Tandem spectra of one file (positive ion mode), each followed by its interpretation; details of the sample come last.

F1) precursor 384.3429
large (>10%): m/z 338.3422 [C22H44NO+ (loss of CH2O2)], 83.0856 [C6H11+], 81.0697 [C6H9+], 69.0699 [C5H9+], 95.0857 [C7H11+], 97.1013 [C7H13+], 57.0697 [C4H9+], 321.3155 [C22H41O+ (loss of CH5NO2)], 303.3048 [C22H39+ (loss of CH7NO3)], 55.0540 [C4H7+]
-> C23H46NO3+; most likely C23H45NO3 as [M+H]+. No structure assigned. Elutes at 10.5 min.

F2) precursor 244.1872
large (>10%): m/z 81.0698 [C6H9+ (loss of C7H17NO3)], 163.1482 [C12H19+ (loss of CH7NO3)], 180.1751 [C12H22N+ (loss of CH2O2 + H2O)], 83.0857 [C6H11+ (loss of C7H15NO3)], 95.0857 [C7H11+ (loss of C6H15NO3)], 121.1012 [C9H13+ (loss of C4H13NO3)], 226.1800 [C13H24NO2+ (loss of H2O)], 97.1014 [C7H13+ (loss of C6H13NO3)], 181.1582 [C12H21O+ (loss of CH5NO2)], 107.0861 [C8H11+ (loss of C5H15NO3)]
-> C13H26NO3+; most likely C13H25NO3 as [M+H]+. No structure assigned. Class: Fatty Acyls. Elutes at 7.0 min.
Ranked candidates for C13H25NO3 [M+H]+: 13-amino-13-oxotridecanoic acid, NC(=O)CCCCCCCCCCCC(=O)O (in silico) 0.19; something else 0.81

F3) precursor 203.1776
large (>10%): m/z 147.1167 [C11H15+ (loss of C4H8)], 81.0697 [C6H9+ (loss of C9H14)], 105.0697 [C8H9+ (loss of C7H14)], 121.1010 [C9H13+ (loss of C6H10)], 119.0847 [C9H11+ (loss of C6H12)], 133.1009 [C10H13+ (loss of C5H10)], 161.1318 [C12H17+ (loss of C3H6)], 203.1788 [C15H23+ (precursor)], 69.0695 [C5H9+ (loss of C10H14)], 93.0701 [C7H9+ (loss of C8H14)]
-> The ion is C15H23+. Elutes at 1.3 min.

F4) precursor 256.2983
small (<10%): m/z 145.1778, 45.0334, 89.0610, 161.1347, 58.0729, 142.1591
large (>10%): m/z 256.3003 [C17H38N+ (precursor)], 144.1748 [C9H22N+ (loss of C8H16)], 71.0853 [C5H11+ (loss of C12H27N)], 57.0698 [C4H9+ (loss of C13H29N)]
-> The ion is C17H38N+. Class: Organonitrogen compounds. Elutes at 12.6 min.

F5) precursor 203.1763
large (>10%): m/z 147.1169 [C11H15+ (loss of C4H8)], 81.0697 [C6H9+ (loss of C9H14)], 203.1790 [C15H23+ (precursor)], 121.1014 [C9H13+ (loss of C6H10)], 119.0849 [C9H11+ (loss of C6H12)], 105.0700 [C8H9+ (loss of C7H14)], 133.1006 [C10H13+ (loss of C5H10)], 69.0694 [C5H9+ (loss of C10H14)], 93.0698 [C7H9+ (loss of C8H14)], 160.1238 [C12H16+•]
-> The ion is C15H23+. Elutes at 1.1 min.

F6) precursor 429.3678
large (>10%): m/z 165.0909 [C10H13O2+], 163.1117 [C11H15O+], 429.3729 [C29H49O2+ (precursor)], 177.0906 [C11H13O2+], 191.1059 [C12H15O2+], 205.1220 [C13H17O2+], 219.1391, 57.0700 [C4H9+], 149.0956 [C10H13O+], 233.1537 [C15H21O2+ (loss of C14H28)]
-> The ion is C29H49O2+. Class: Prenol lipids. Elutes at 11.5 min.
Ranked candidates for C29H48O2 [M+H]+: Cc1c(C)c2c(c(C)c1O)C=CC(C)(CCCC(C)CCCC(C)CCCC(C)C)O2 0.27; C=C(C)C(CCC(C)CCCC(C)C)CCC1(C)CCc2c(C)c(O)c(C)c(C)c2O1 0.04; something else 0.69

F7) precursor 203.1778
large (>10%): m/z 147.1166 [C11H15+ (loss of C4H8)], 105.0698 [C8H9+ (loss of C7H14)], 81.0697 [C6H9+ (loss of C9H14)], 69.0697 [C5H9+ (loss of C10H14)], 121.1004 [C9H13+ (loss of C6H10)], 203.1791 [C15H23+ (precursor)], 133.1005 [C10H13+ (loss of C5H10)], 119.0854 [C9H11+ (loss of C6H12)], 184.9701, 161.1323 [C12H17+ (loss of C3H6)]
-> The ion is C15H23+. Elutes at 4.2 min.

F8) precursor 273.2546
large (>10%): m/z 81.0697 [C6H9+ (loss of C14H24)], 95.0857 [C7H11+ (loss of C13H22)], 123.1169 [C9H15+ (loss of C11H18)], 135.1165 [C10H15+ (loss of C10H18)], 109.1011 [C8H13+ (loss of C12H20)], 69.0697 [C5H9+], 107.0859 [C8H11+ (loss of C12H22)], 149.1323 [C11H17+ (loss of C9H16)], 121.1014 [C9H13+ (loss of C11H20)], 163.1480 [C12H19+ (loss of C8H14)]
-> The ion is C20H33+. Elutes at 10.0 min.

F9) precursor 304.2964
small (<10%): m/z 92.0577
large (>10%): m/z 91.0544 [C7H7+], 212.2375 [C14H30N+ (loss of C7H8)], 304.3004 [C21H38N+ (precursor)], 58.0648 [C3H8N+], 213.2410
-> Benzododecinium, CCCCCCCCCCCC[N+](C)(C)Cc1ccccc1 or a close isomer (C21H38N, [M]+). Class: Benzene and substituted derivatives. Elutes at 8.1 min.
Ranked candidates for C21H38N [M]+: Benzododecinium, CCCCCCCCCCCC[N+](C)(C)Cc1ccccc1 0.95; something else 0.05

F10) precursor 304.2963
small (<10%): m/z 92.0580
large (>10%): m/z 91.0544 [C7H7+], 212.2373 [C14H30N+ (loss of C7H8)], 304.2999 [C21H38N+ (precursor)], 58.0649 [C3H8N+], 213.2402
-> Benzododecinium, CCCCCCCCCCCC[N+](C)(C)Cc1ccccc1 or a close isomer (C21H38N, [M]+). Class: Benzene and substituted derivatives. Elutes at 8.1 min.
Ranked candidates for C21H38N [M]+: Benzododecinium, CCCCCCCCCCCC[N+](C)(C)Cc1ccccc1 0.96; something else 0.04

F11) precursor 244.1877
large (>10%): m/z 83.0855 [C6H11+ (loss of C7H15NO3)], 180.1746 [C12H22N+ (loss of CH2O2 + H2O)], 81.0698 [C6H9+ (loss of C7H17NO3)], 163.1482 [C12H19+ (loss of CH7NO3)], 95.0856 [C7H11+ (loss of C6H15NO3)], 55.0541 [C4H7+ (loss of C9H19NO3)], 97.1014 [C7H13+ (loss of C6H13NO3)], 69.0698 [C5H9+ (loss of C8H17NO3)], 226.1802 [C13H24NO2+ (loss of H2O)], 107.0852 [C8H11+ (loss of C5H15NO3)]
-> C13H26NO3+; most likely C13H25NO3 as [M+H]+. No structure assigned. Elutes at 7.0 min.
Ranked candidates for C13H25NO3 [M+H]+: 13-amino-13-oxotridecanoic acid, NC(=O)CCCCCCCCCCCC(=O)O (in silico) 0.19; something else 0.81

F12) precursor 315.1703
small (<10%): m/z 92.0578, 57.0698 [C4H9+], 115.0540, 81.0703, 85.1016, 71.0852
large (>10%): m/z 117.0699 [C9H9+ (loss of C14H14O)], 91.0545 [C7H7+], 118.0735
-> The ion is C23H23O+. Elutes at 10.0 min.
Ranked candidates for C23H22O [M+H]+: 1,3,5-triphenylpentan-1-one, O=C(CC(CCc1ccccc1)c1ccccc1)c1ccccc1 0.33; something else 0.67

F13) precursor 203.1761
large (>10%): m/z 147.1166 [C11H15+ (loss of C4H8)], 81.0696 [C6H9+ (loss of C9H14)], 105.0696 [C8H9+ (loss of C7H14)], 121.1011 [C9H13+ (loss of C6H10)], 119.0854 [C9H11+ (loss of C6H12)], 203.1794 [C15H23+ (precursor)], 161.1310, 69.0695 [C5H9+ (loss of C10H14)], 133.1007 [C10H13+ (loss of C5H10)], 160.1237 [C12H16+•]
-> The ion is C15H23+. Elutes at 1.2 min.

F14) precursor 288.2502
small (<10%): m/z 71.0854 [C5H11+], 228.2042, 107.0898, 89.0793
large (>10%): m/z 88.0759 [C4H10NO+], 106.0863 [C4H12NO2+ (loss of C12H22O)], 227.2010 [C14H27O2+ (loss of C2H7NO)], 70.0651 [C4H8N+], 57.0697 [C4H9+], 270.2432 [C16H32NO2+ (loss of H2O)]
-> Lauryl diethanolamide, CCCCCCCCCCCC(=O)N(CCO)CCO or a close isomer (C16H33NO3, [M+H]+). Elutes at 8.3 min.
Ranked candidates for C16H33NO3 [M+H]+: Lauryl diethanolamide, CCCCCCCCCCCC(=O)N(CCO)CCO 0.15; something else 0.85

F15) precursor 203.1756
large (>10%): m/z 147.1166 [C11H15+ (loss of C4H8)], 81.0695 [C6H9+ (loss of C9H14)], 105.0698 [C8H9+ (loss of C7H14)], 121.1011 [C9H13+ (loss of C6H10)], 119.0852 [C9H11+ (loss of C6H12)], 69.0696 [C5H9+ (loss of C10H14)], 161.1323 [C12H17+ (loss of C3H6)], 93.0701 [C7H9+ (loss of C8H14)], 203.1790 [C15H23+ (precursor)], 95.0852 [C7H11+ (loss of C8H12)]
-> The ion is C15H23+. Elutes at 1.3 min.

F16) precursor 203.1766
large (>10%): m/z 147.1170 [C11H15+ (loss of C4H8)], 81.0696 [C6H9+ (loss of C9H14)], 121.1012 [C9H13+ (loss of C6H10)], 105.0697 [C8H9+ (loss of C7H14)], 203.1797 [C15H23+ (precursor)], 119.0851 [C9H11+ (loss of C6H12)], 93.0702 [C7H9+ (loss of C8H14)], 133.1012 [C10H13+ (loss of C5H10)], 91.0544 [C7H7+ (loss of C8H16)], 161.1320 [C12H17+ (loss of C3H6)]
-> The ion is C15H23+. Elutes at 4.8 min.

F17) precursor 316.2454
small (<10%): m/z 57.0697 [C4H9+], 70.0648 [C4H8N+], 117.0732, 314.2392, 187.1109, 81.0694 [C6H9+]
large (>10%): m/z 116.0706 [C5H10NO2+], 134.0811 [C5H12NO3+ (loss of C12H22O)], 106.0863 [C4H12NO2+], 88.0763 [C4H10NO+]
-> The ion is C17H34NO4+. Class: Fatty Acyls. Elutes at 8.9 min.

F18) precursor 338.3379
large (>10%): m/z 83.0853 [C6H11+], 69.0698 [C5H9+], 71.0854 [C5H11+], 57.0697 [C4H9+], 55.0541 [C4H7+], 97.1013 [C7H13+], 95.0858 [C7H11+], 81.0697 [C6H9+], 114.0910 [C6H12NO+], 149.1327 [C11H17+ (loss of C11H27NO)]
-> C22H44NO+; most likely C22H43NO as [M+H]+. No structure assigned. Class: Fatty Acyls. Elutes at 10.5 min.

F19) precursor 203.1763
large (>10%): m/z 147.1167 [C11H15+ (loss of C4H8)], 81.0697 [C6H9+ (loss of C9H14)], 121.1010 [C9H13+ (loss of C6H10)], 105.0700 [C8H9+ (loss of C7H14)], 203.1794 [C15H23+ (precursor)], 161.1324 [C12H17+ (loss of C3H6)], 133.1002 [C10H13+ (loss of C5H10)], 119.0857 [C9H11+ (loss of C6H12)], 69.0695 [C5H9+ (loss of C10H14)], 93.0701 [C7H9+ (loss of C8H14)]
-> The ion is C15H23+. Elutes at 1.1 min.

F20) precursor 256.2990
small (<10%): m/z 89.0601, 145.1774, 123.1178, 55.0542 [C4H7+], 45.0328, 121.0995
large (>10%): m/z 256.3001 [C17H38N+ (precursor)], 144.1748 [C9H22N+ (loss of C8H16)], 71.0852 [C5H11+ (loss of C12H27N)], 57.0697 [C4H9+ (loss of C13H29N)]
-> The ion is C17H38N+. Class: Organonitrogen compounds. Elutes at 12.4 min.

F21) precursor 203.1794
large (>10%): m/z 147.1163 [C11H15+ (loss of C4H8)], 81.0696 [C6H9+ (loss of C9H14)], 184.9690, 121.1009 [C9H13+ (loss of C6H10)], 203.1789 [C15H23+ (precursor)], 105.0698 [C8H9+ (loss of C7H14)], 119.0854 [C9H11+ (loss of C6H12)], 133.1013 [C10H13+ (loss of C5H10)], 69.0697 [C5H9+ (loss of C10H14)], 181.9508
-> The ion is C15H23+. Elutes at 3.5 min.

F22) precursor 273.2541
large (>10%): m/z 81.0699 [C6H9+ (loss of C14H24)], 95.0855 [C7H11+ (loss of C13H22)], 107.0853 [C8H11+ (loss of C12H22)], 121.1012 [C9H13+ (loss of C11H20)], 109.1014 [C8H13+ (loss of C12H20)], 123.1169 [C9H15+ (loss of C11H18)], 69.0698 [C5H9+], 149.1327 [C11H17+ (loss of C9H16)], 135.1167 [C10H15+ (loss of C10H18)], 163.1482 [C12H19+ (loss of C8H14)]
-> The ion is C20H33+. Elutes at 9.9 min.

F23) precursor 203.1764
large (>10%): m/z 147.1168 [C11H15+ (loss of C4H8)], 81.0697 [C6H9+ (loss of C9H14)], 105.0701 [C8H9+ (loss of C7H14)], 133.1010 [C10H13+ (loss of C5H10)], 121.1018 [C9H13+ (loss of C6H10)], 69.0697 [C5H9+ (loss of C10H14)], 119.0855 [C9H11+ (loss of C6H12)], 95.0857 [C7H11+ (loss of C8H12)], 93.0696 [C7H9+ (loss of C8H14)], 161.1328 [C12H17+ (loss of C3H6)]
-> The ion is C15H23+. Elutes at 5.0 min.

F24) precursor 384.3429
large (>10%): m/z 338.3419 [C22H44NO+ (loss of CH2O2)], 83.0857 [C6H11+], 69.0698 [C5H9+], 81.0698 [C6H9+], 95.0858 [C7H11+], 57.0697 [C4H9+], 321.3152 [C22H41O+ (loss of CH5NO2)], 97.1011 [C7H13+], 303.3048 [C22H39+ (loss of CH7NO3)], 55.0541 [C4H7+]
-> C23H46NO3+; most likely C23H45NO3 as [M+H]+. No structure assigned. Elutes at 10.5 min.

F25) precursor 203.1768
large (>10%): m/z 147.1169 [C11H15+ (loss of C4H8)], 81.0696 [C6H9+ (loss of C9H14)], 105.0696 [C8H9+ (loss of C7H14)], 184.9691, 203.1791 [C15H23+ (precursor)], 121.1008 [C9H13+ (loss of C6H10)], 119.0860 [C9H11+ (loss of C6H12)], 145.1008 [C11H13+ (loss of C4H10)], 161.1333 [C12H17+ (loss of C3H6)], 91.0548 [C7H7+ (loss of C8H16)]
-> The ion is C15H23+. Elutes at 2.9 min.

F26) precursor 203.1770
large (>10%): m/z 147.1170 [C11H15+ (loss of C4H8)], 81.0697 [C6H9+ (loss of C9H14)], 119.0854 [C9H11+ (loss of C6H12)], 184.9689, 133.1005 [C10H13+ (loss of C5H10)], 105.0698 [C8H9+ (loss of C7H14)], 203.1797 [C15H23+ (precursor)], 121.1005 [C9H13+ (loss of C6H10)], 69.0697 [C5H9+ (loss of C10H14)], 161.1313
-> The ion is C15H23+. Elutes at 4.0 min.

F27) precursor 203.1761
large (>10%): m/z 147.1167 [C11H15+ (loss of C4H8)], 105.0694 [C8H9+ (loss of C7H14)], 81.0697 [C6H9+ (loss of C9H14)], 121.1012 [C9H13+ (loss of C6H10)], 119.0855 [C9H11+ (loss of C6H12)], 203.1789 [C15H23+ (precursor)], 161.1317 [C12H17+ (loss of C3H6)], 133.1006 [C10H13+ (loss of C5H10)], 93.0704 [C7H9+ (loss of C8H14)], 69.0693 [C5H9+ (loss of C10H14)]
-> The ion is C15H23+. Elutes at 1.2 min.

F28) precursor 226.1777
large (>10%): m/z 83.0855 [C6H11+ (loss of C7H13NO2)], 184.9694, 55.0542 [C4H7+ (loss of C9H17NO2)], 81.0699 [C6H9+ (loss of C7H15NO2)], 69.0694 [C5H9+ (loss of C8H15NO2)], 95.0858 [C7H11+ (loss of C6H13NO2)], 57.0698 [C4H9+ (loss of C9H15NO2)], 180.1744 [C12H22N+ (loss of CH2O2)], 163.1485 [C12H19+ (loss of CH5NO2)], 93.0703 [C7H9+ (loss of C6H15NO2)]
-> The ion is C13H24NO2+. This ion alone may not settle the call. Elutes at 7.1 min.

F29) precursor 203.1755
large (>10%): m/z 81.0696 [C6H9+ (loss of C9H14)], 147.1167 [C11H15+ (loss of C4H8)], 121.1009 [C9H13+ (loss of C6H10)], 105.0698 [C8H9+ (loss of C7H14)], 203.1792 [C15H23+ (precursor)], 133.1009 [C10H13+ (loss of C5H10)], 119.0852 [C9H11+ (loss of C6H12)], 69.0695 [C5H9+ (loss of C10H14)], 93.0699 [C7H9+ (loss of C8H14)], 161.1326 [C12H17+ (loss of C3H6)]
-> The ion is C15H23+. Elutes at 1.3 min.

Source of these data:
Species: Taonia atomaria
MS platform: LCMS q-TOF
Study design: Surface metabolome of the brown alga Taonia atomaria was compared between basal, median and apical thallus parts sampled at two sites. Surface extracts were made by a 5 s methanol dip and analysed by LC-QToF MS in positive mode.
Extract: methanol surface dip (5 s)
Material: thallus surface
Data set: Taonia atomaria intrathallE project LCMS pos
